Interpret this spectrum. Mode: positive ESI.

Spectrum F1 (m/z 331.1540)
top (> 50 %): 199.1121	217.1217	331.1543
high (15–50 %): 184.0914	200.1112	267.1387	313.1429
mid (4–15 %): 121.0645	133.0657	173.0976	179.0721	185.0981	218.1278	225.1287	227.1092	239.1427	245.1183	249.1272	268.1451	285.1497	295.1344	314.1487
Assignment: CC1=CC(=O)CC2C1(O)CCC(C)C21CC(c2ccoc2)OC1=O; C19H22O5, [M+H]+. No standard was run. (p = 1.00).
Peak formulas, by exact mass: m/z 331.1543 C19H23O5+ (precursor) | m/z 313.1429 C19H21O4+ (H2O lost) | m/z 268.1451 C18H20O2+• | m/z 267.1387 C18H19O2+ (CH2O2 + H2O lost) | m/z 249.1272 C18H17O+ (CH6O4 lost) | m/z 239.1427 C17H19O+ (C2H4O4 lost) | m/z 217.1217 C14H17O2+ | m/z 199.1121 C14H15O+ | m/z 133.0657 C9H9O+ | m/z 121.0645 C8H9O+
Candidates for C19H22O5 [M+H]+, with the chance of each: CC1=CC(=O)CC2C1(O)CCC(C)C21CC(c2ccoc2)OC1=O, p=1.00 | other, p=0.00
